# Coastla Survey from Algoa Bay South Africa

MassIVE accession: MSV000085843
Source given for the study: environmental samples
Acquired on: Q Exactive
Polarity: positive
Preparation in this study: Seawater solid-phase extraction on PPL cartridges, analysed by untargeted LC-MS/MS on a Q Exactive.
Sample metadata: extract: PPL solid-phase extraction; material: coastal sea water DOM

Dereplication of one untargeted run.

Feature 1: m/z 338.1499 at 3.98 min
154.0497   1 C7H8NO3+
156.9645   1
168.0650   1 C8H10NO3+
216.1028   1 C13H14NO2+
265.0967   11
266.1048   11 C16H14N2O2+•
275.1601   1
276.1592   1
292.1562   1
293.0921   15 C17H13N2O3+ loss of C2H7N
302.1396   1
313.2504   1
320.1510   1
338.1499   100 C19H20N3O3+ (precursor)
Call: [M+H]+ of C19H19N3O3: Zolpidem carboxylic acid, Cc1ccc2nc(-c3ccc(C(=O)O)cc3)c(CC(=O)N(C)C)n2c1, or an isomer much like it. Likely class: Azoles.
Candidates for C19H19N3O3 [M+H]+, with the chance of each: Zolpidem carboxylic acid, Cc1ccc2nc(-c3ccc(C(=O)O)cc3)c(CC(=O)N(C)C)n2c1: 0.30; Cc1ccc(-c2nc3ccc(C(=O)O)cn3c2CC(=O)N(C)C)cc1: 0.25; other: 0.45

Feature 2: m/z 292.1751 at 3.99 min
79.0549   2
86.0606   32 C4H8NO+
97.1016   7 C7H13+
104.0710   100 C4H10NO2+
107.0859   3
122.0813   64 C4H12NO3+
124.1123   10 C8H14N+
125.0961   6 C8H13O+
152.1070   7 C9H14NO+
170.1175   17 C9H16NO2+
189.1123   4 C9H17O4+
256.1542   30 C13H22NO4+ loss of 2 H2O
274.1648   91 C13H24NO5+ loss of H2O
292.1751   26 C13H26NO6+ (precursor)
Call: Likely formula C13H25NO6 ([M+H]+, ion C13H26NO6+).
Candidates for C13H25NO6 [M+H]+, with the chance of each: O=C(O)CCCCCCCC(=O)NC(CO)(CO)CO (in silico): 0.20; other: 0.80

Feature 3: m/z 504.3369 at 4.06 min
87.0446   8 C4H7O2+
89.0602   100 C4H9O2+
131.0703   4
133.0860   81
175.0966   2
177.1121   24 C8H17O4+
221.1383   4 C10H21O5+
283.1756   3
371.2269   2
415.2535   3
459.2797   21 C20H43O11+ loss of C2H7N
504.3375   9 C22H50NO11+ (precursor)
Call: Likely formula C22H46O11 ([M+NH4]+, ion C22H50NO11+).
Candidates for C22H46O11 [M+NH4]+, with the chance of each: CCOCCOCCOCCOCCOCCOCCOCCOCCOCCOCCO: 0.62; OCCOCCOCCOCCOCCCCOCCOCCOCCOCCOCCO: 0.03; other: 0.35

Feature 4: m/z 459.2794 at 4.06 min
87.0446   8 C4H7O2+
89.0602   100 C4H9O2+
131.0703   2
133.0860   56
177.1121   10 C8H17O4+
Call: Composition C20H43O11+; not identified further.

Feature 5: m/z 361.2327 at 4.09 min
86.0606   9 C4H8NO+
132.0656   4
134.0814   8 C5H12NO3+
161.0922   7 C6H13N2O3+
162.0760   5 C6H12NO4+
173.0922   3
194.1536   4
200.1642   5 C11H22NO2+
202.1438   16 C10H20NO3+
228.1594   18 C12H22NO3+
240.1593   95 C13H22NO3+
247.1288   11 C10H19N2O5+
256.1775   4
361.2332   100 C17H33N2O6+ (precursor)
Call: Ion formula probably C17H33N2O6+.

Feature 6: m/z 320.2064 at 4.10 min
86.0607   7 C4H8NO+
104.0711   8 C4H10NO2+
111.0809   3
116.0709   34 C5H10NO2+
118.0864   3
134.0813   100 C5H12NO3+
288.1804   50 C14H26NO5+ loss of CH4O
302.1044   3
302.1434   3
303.1588   2
Call: Ion formula probably C15H30NO6+.

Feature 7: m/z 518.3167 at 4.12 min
87.0446   69 C4H7O2+
89.0603   73 C4H9O2+
103.0394   100 C4H7O3+
103.0754   4 C5H11O2+
113.0599   8 C6H9O2+
131.0703   14 C6H11O3+
133.0860   67
147.0653   10 C6H11O4+
175.0965   5 C8H15O4+
177.1124   21 C8H17O4+
207.1221   3
235.1183   9 C10H19O6+
473.2578   13
518.3151   13 C22H48NO12+ (precursor)
Call: Likely formula C22H44O12 ([M+NH4]+, ion C22H48NO12+). Likely class: Carboxylic acids and derivatives.
Candidates for C22H44O12 [M+NH4]+, with the chance of each: CCOC(=O)COCCOCCOCCOCCOCCOCCOCCOCCOCCO (in silico): 0.20; COC(=O)CCOCCOCCOCCOCCOCCOCCOCCOCCOCCO: 0.03; other: 0.77

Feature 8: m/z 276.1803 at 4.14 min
86.0606   7 C4H8NO+
88.0762   4
104.0710   100 C4H10NO2+
106.0865   6 C4H12NO2+
109.1014   5 C8H13+
122.0814   13 C4H12NO3+
154.1226   6 C9H16NO+
172.1333   2
215.1277   3
240.1607   2
258.1701   30 C13H24NO4+ loss of H2O
276.1805   85 C13H26NO5+ (precursor)
Call: Ion formula probably C13H26NO5+.

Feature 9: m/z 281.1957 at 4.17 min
81.0705   4
82.9455   8
87.0447   5 C4H7O2+
89.0602   100 C4H9O2+
103.0758   6 C5H11O2+
107.0707   12 C4H11O3+
117.0912   14 C6H13O2+
147.1017   10 C7H15O3+
165.1124   4
175.1120   5
235.1317   3
245.1179   4
263.1284   6
281.1922   9
Call: Likely formula C13H28O6 ([M+H]+, ion C13H29O6+). Likely class: Organooxygen compounds.

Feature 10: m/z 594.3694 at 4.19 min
87.0447   21 C4H7O2+
89.0603   100 C4H9O2+
99.0445   3
101.0602   14 C5H9O2+
107.0709   2
131.0703   3
133.0860   89
145.0865   11 C7H13O3+
177.1121   21 C8H17O4+
195.1225   3
221.1396   2
239.1497   4 C10H23O6+
283.1746   4
577.3411   6
Call: Likely formula C25H52O14 ([M+NH4]+, ion C25H56NO14+).
Candidates for C25H52O14 [M+NH4]+, with the chance of each: OCCOCCOCCOCCOCCOCCOCC(O)COCCOCCOCCOCCOCCO (in silico): 0.07; OCCOCCOCCOCCOCCOCCOCCOCCOCCOCCOCCOCC(O)CO (in silico): 0.05; COC(O)COCCOCCOCCOCCOCCOCCOCCOCCOCCOCCOCCO: 0.04; OCCOCCOCCOCCOCCOCCOCCOCC(O)COCCOCCOCCOCCO (in silico): 0.03; other: 0.81

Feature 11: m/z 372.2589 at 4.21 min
87.0446   10 C4H7O2+
89.0602   100 C4H9O2+
103.0759   5 C5H11O2+
131.0703   2
133.0860   93
175.0970   3
177.1122   11 C8H17O4+
195.1227   3
221.1385   3
239.1488   26 C10H23O6+
297.1908   7 C13H29O7+ loss of C3H9NO
355.2326   12 C16H35O8+ loss of NH3
Call: Likely formula C16H34O8 ([M+NH4]+, ion C16H38NO8+). Likely class: Organooxygen compounds.
Candidates for C16H34O8 [M+NH4]+, with the chance of each: CCOCCOCCOCCOCCOCCOCCOCCO: 0.30; other: 0.70

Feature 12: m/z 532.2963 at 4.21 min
87.0446   17 C4H7O2+
89.0602   10 C4H9O2+
103.0394   100 C4H7O3+
103.0757   9 C5H11O2+
131.0703   6 C6H11O3+
133.0860   11
147.0652   14 C6H11O4+
191.0907   6
207.1218   4
235.1179   9 C10H19O6+
441.2321   4
474.1999   5
487.2397   4 C20H39O13+ loss of C2H7N
532.2965   12 C22H46NO13+ (precursor)
Call: Likely formula C22H42O13 ([M+NH4]+, ion C22H46NO13+).
Candidates for C22H42O13 [M+NH4]+, with the chance of each: COC(=O)CCOCCOCCOCCOCCOCCOCCOCCOCCOCC(=O)O: 0.21; O=CCOCCOCCOCCOCCOCCOCCOCCOCCOCCOCC(=O)O: 0.18; COC(=O)COCCOCCOCCOCCOCCOCCOCCOCCOCC(=O)OC: 0.06; CC(=O)OCCOCCOCCOCCOCCOCCOCCOCCOCCOCC(=O)O: 0.06; other: 0.49

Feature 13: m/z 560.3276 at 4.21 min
83.0498   11 C5H7O+
87.0447   51 C4H7O2+
89.0603   100 C4H9O2+
99.0445   41 C5H7O2+
111.0445   24 C6H7O2+
125.0602   10 C7H9O2+
133.0860   62
155.0703   27 C8H11O3+
173.0813   9 C8H13O4+
177.1126   11 C8H17O4+
195.1227   8 C8H19O5+
199.0962   6 C10H15O4+
287.1494   7 C14H23O6+
543.3005   24
Call: Likely formula C24H46O13 ([M+NH4]+, ion C24H50NO13+).

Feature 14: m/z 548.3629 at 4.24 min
87.0446   10 C4H7O2+
89.0602   100 C4H9O2+
131.0703   4 C6H11O3+
133.0860   78
175.0966   3
177.1121   23 C8H17O4+
221.1381   4
283.1746   2
503.3059   13 C22H47O12+ loss of C2H7N
548.3636   7 C24H54NO12+ (precursor)
Call: Likely formula C24H50O12 ([M+NH4]+, ion C24H54NO12+).
Candidates for C24H50O12 [M+NH4]+, with the chance of each: CCOCCOCCOCCOCCOCCOCCOCCOCCOCCOCCOCCO (in silico): 0.13; other: 0.87

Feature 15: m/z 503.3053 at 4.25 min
87.0446   9 C4H7O2+
89.0602   100 C4H9O2+ (*CCOCCO)
131.0703   3 C6H11O3+
133.0860   58
177.1122   10 C8H17O4+ (*CCOCCOCCOCCO)
Call: [M+H]+, C22H46O12, OCCOCCOCCOCCOCCOCCOCCOCCOCCOCCOCCO, undecaethylene glycol [level 2]

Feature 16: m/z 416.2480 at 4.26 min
87.0447   11 C4H7O2+
89.0603   100 C4H9O2+
117.0549   3
131.0706   3
133.0860   67
177.1122   17 C8H17O4+
205.1070   6 C9H17O5+
221.1386   3
283.1760   4
327.2016   4
371.2276   24 C16H35O9+ loss of CH3NO
399.2228   5 C17H35O10+ loss of NH3
Call: Likely formula C17H34O10 ([M+NH4]+, ion C17H38NO10+).
Candidates for C17H34O10 [M+NH4]+, with the chance of each: O=COCCOCCOCCOCCOCCOCCOCCOCCO (in silico): 0.20; other: 0.80

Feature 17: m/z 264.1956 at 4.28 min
91.0548   49 C7H7+
172.1333   26 C9H18NO2+ loss of C7H8
204.1020   2
218.1212   1
240.9092   1
264.1958   100 C16H26NO2+ (precursor)
Call: Likely formula C16H26NO2 ([M]+, ion C16H26NO2+).
Candidates, with the chance of each: COC(=O)CCCCC[N+](C)(C)Cc1ccccc1 as [M]+ (in silico): 0.21; methyl 6-[benzyl(ethyl)amino]hexanoate, CCN(CCCCCC(=O)OC)Cc1ccccc1 as [M+H]+: 0.09; other: 0.70

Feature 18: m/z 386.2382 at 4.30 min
87.0446   100 C4H7O2+
89.0602   18 C4H9O2+
103.0393   14 C4H7O3+
131.0704   4
133.0860   13
147.0655   2
369.2123   5 C16H33O9+ loss of NH3
Call: Likely formula C16H32O9 ([M+NH4]+, ion C16H36NO9+).
Candidates for C16H32O9 [M+NH4]+, with the chance of each: CC(=O)OCCOCCOCCOCCOCCOCCOCCO (in silico): 0.07; COC(=O)CCOCCOCCOCCOCCOCCOCCO: 0.03; other: 0.90

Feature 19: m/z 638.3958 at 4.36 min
87.0445   23 C4H7O2+
89.0602   100 C4H9O2+
99.0446   6 C5H7O2+
101.0599   13 C5H9O2+
119.9791   6
131.0707   8 C6H11O3+
133.0303   5
133.0860   72
136.0794   6
145.0855   7 C7H13O3+
151.8438   6
177.1123   19 C8H17O4+
347.9503   6
Call: Likely formula C27H56O15 ([M+NH4]+, ion C27H60NO15+). Likely class: Glycerolipids.
Candidates for C27H56O15 [M+NH4]+, with the chance of each: OCCOCCOCCOCCOCCOCCOCCOCCOCCOCCOCCOCOCCOCCO: 0.11; OCCOCCOCCOCCOCCOCCOCC(O)COCCOCCOCCOCCOCCOCCO (in silico): 0.10; other: 0.79

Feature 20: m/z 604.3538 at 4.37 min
83.0496   8 C5H7O+
87.0446   40 C4H7O2+
89.0602   100 C4H9O2+
99.0444   38 C5H7O2+
111.0444   18 C6H7O2+
125.0600   9 C7H9O2+
131.0703   7 C6H11O3+
133.0859   61
137.0599   6 C8H9O2+
155.0704   22 C8H11O3+
173.0814   8 C8H13O4+
177.1122   14 C8H17O4+
305.1598   6 C14H25O7+
587.3265   18
Call: Likely formula C26H50O14 ([M+NH4]+, ion C26H54NO14+).

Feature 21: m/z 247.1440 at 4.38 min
104.0710   3 C4H10NO2+
122.0813   15
124.0870   7
131.0856   3 C10H11+
145.1013   2 C11H13+
159.0805   2 C11H11O+ loss of C3H8N2O
159.1171   3 C12H15+ loss of C2H4N2O2
173.0968   3 C12H13O+ loss of C2H6N2O
173.1328   2 C13H17+ loss of CH2N2O2
187.1235   21 C12H15N2+ loss of C2H4O2
189.0912   2 C12H13O2+ loss of C2H6N2
201.1276   3
229.1343   36 C14H17N2O+ loss of H2O
247.1446   100 C14H19N2O2+ (precursor)
Call: Composition C14H19N2O2+; not identified further.

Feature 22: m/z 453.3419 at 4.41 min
96.0814   15 C6H10N+
113.1077   9 C6H13N2+
114.0917   34 C6H12NO+
209.1653   41 C12H21N2O+
226.1913   14 C12H24N3O+
227.1754   6 C12H23N2O2+
228.1596   10 C12H22NO3+
239.2780   4
252.9415   5
277.0103   4
322.2487   41 C18H32N3O2+
433.5091   5
435.3329   77 C24H43N4O3+ loss of H2O
453.3434   100 C24H45N4O4+ (precursor)
Call: Composition C24H45N4O4+; not identified further.

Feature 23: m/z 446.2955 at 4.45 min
87.0447   8 C4H7O2+
89.0602   89 C4H9O2+
103.0758   100 C5H11O2+
131.0706   3
133.0861   67
135.0809   2
136.9465   2
147.1015   44 C7H15O3+
177.1117   15 C8H17O4+
221.1396   2
273.2604   3
289.7159   2
429.1584   3
429.2699   16 C19H41O10+ loss of NH3
Call: Likely formula C19H40O10 ([M+NH4]+, ion C19H44NO10+). Likely class: Organooxygen compounds.
Candidates for C19H40O10 [M+NH4]+, with the chance of each: nonaethylene glycol monomethyl ether, COCCOCCOCCOCCOCCOCCOCCOCCOCCO: 0.50; other: 0.50

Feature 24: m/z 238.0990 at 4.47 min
103.0545   1 C8H7+
107.0858   1 C8H11+
131.0730   8 C9H9N+•
132.0805   1 C9H10N+
139.0309   15 C8H8Cl+ loss of C5H9NO
166.0418   10 C9H9ClN+ loss of C4H8O
167.0274   3
167.0496   18 C9H10ClN+•
168.0576   1 C9H11ClN+ loss of C4H6O
169.0468   1
182.0366   2 C9H9ClNO+ loss of C4H8
184.0524   2 C9H11ClNO+ loss of C4H6
220.0919   1
238.0992   100 C13H17ClNO+ (precursor)
Call: Composition C13H17ClNO+; not identified further.

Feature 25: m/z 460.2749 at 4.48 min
87.0447   6 C4H7O2+
89.0602   100 C4H9O2+
117.0550   3
131.0704   3
133.0860   70
177.1121   17 C8H17O4+
205.1075   8 C9H17O5+
221.1385   2
239.1488   3
283.1753   3
327.2021   3
371.2267   3
415.2535   15 C18H39O10+ loss of CH3NO
443.2491   5 C19H39O11+ loss of NH3
Call: Likely formula C19H38O11 ([M+NH4]+, ion C19H42NO11+).
Candidates for C19H38O11 [M+NH4]+, with the chance of each: O=COCCOCCOCCOCCOCCOCCOCCOCCOCCO (in silico): 0.18; O=C(O)CCOCCOCCOCCOCCOCCOCCOCCOCCO: 0.12; other: 0.70

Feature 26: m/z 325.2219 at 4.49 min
80.0554   5
87.0446   100 C4H7O2+
89.0602   96 C4H9O2+
102.0681   4
113.0601   8 C6H9O2+
117.0913   15 C6H13O2+
131.0709   7 C6H11O3+
133.0860   65
151.0966   12 C6H15O4+
177.1121   4 C8H17O4+
209.1181   7 C12H17O3+
225.1280   4
237.1118   4
307.1550   5
Call: Likely formula C15H32O7 ([M+H]+, ion C15H33O7+).

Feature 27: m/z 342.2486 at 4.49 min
89.0603   100 C4H9O2+
99.0448   7 C5H7O2+
103.0757   11 C5H11O2+
117.0913   38 C6H13O2+
133.0860   93
151.0965   42 C6H15O4+
173.0963   7 C12H13O+
175.1329   14 C9H19O3+
191.1281   10
209.1379   23 C9H21O5+
253.1228   6
267.1807   7 C12H27O6+ loss of C3H9NO
307.1538   7
325.2224   29 C15H33O7+ loss of NH3
Call: Likely formula C15H32O7 ([M+NH4]+, ion C15H36NO7+). Likely class: Organooxygen compounds.
Candidates for C15H32O7 [M+NH4]+, with the chance of each: OCCCOCCCOCCCOCCOCCOCCO (in silico): 0.06; CC(O)COC(C)COC(C)COCCOCCOCCO (in silico): 0.04; CC(CO)OCC(C)OCC(C)OCCOCCOCCO (in silico): 0.04; other: 0.86

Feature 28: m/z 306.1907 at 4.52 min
86.0606   5 C4H8NO+
104.0710   100 C4H10NO2+
122.0814   4
228.1601   3
246.1698   12 C12H24NO4+ loss of C2H4O2
288.1117   8
288.1806   20 C14H26NO5+ loss of H2O
Call: Likely formula C14H27NO6 ([M+H]+, ion C14H28NO6+). Likely class: Fatty Acyls.
Candidates for C14H27NO6 [M+H]+, with the chance of each: 10-[bis(2-hydroxyethyl)amino]oxy-10-oxodecanoic acid, O=C(O)CCCCCCCCC(=O)ON(CCO)CCO: 0.13; O=C(O)CCCCCCCCC(=O)NC(CO)(CO)CO (in silico): 0.10; other: 0.77

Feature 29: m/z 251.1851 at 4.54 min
91.0547   3
99.0809   7 C6H11O+
115.0758   3
117.0913   100 C6H13O2+
119.0858   44 C9H11+
120.0891   55
135.1015   3
139.0499   4
145.1014   3
157.0610   3
175.1330   13 C9H19O3+ loss of C3H8O2
205.1214   4
233.1541   3
251.1844   46 C12H27O5+ (precursor)
Call: Likely formula C12H26O5 ([M+H]+, ion C12H27O5+).
Candidates for C12H26O5 [M+H]+, with the chance of each: Tetrapropylene glycol, CC(O)COC(C)COC(C)COC(C)CO: 0.16; 3-[3-[3-(3-hydroxypropoxy)propoxy]propoxy]propan-1-ol, OCCCOCCCOCCCOCCCO: 0.07; CC(O)COC(C)COCC(C)OCC(C)O: 0.06; CC(O)COCC(C)OC(C)COCC(C)O: 0.04; other: 0.67

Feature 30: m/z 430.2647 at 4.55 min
87.0446   100 C4H7O2+
89.0602   24 C4H9O2+
103.0394   13 C4H7O3+
131.0705   3
133.0859   16
177.1123   4 C8H17O4+
219.1234   2
413.2380   5 C18H37O10+ loss of NH3
Call: Likely formula C18H36O10 ([M+NH4]+, ion C18H40NO10+).
Candidates for C18H36O10 [M+NH4]+, with the chance of each: CC(=O)OCCOCCOCCOCCOCCOCCOCCOCCO (in silico): 0.19; OCCOCCOCCOC=COCCOCCOCCOCCOCCO: 0.04; other: 0.77
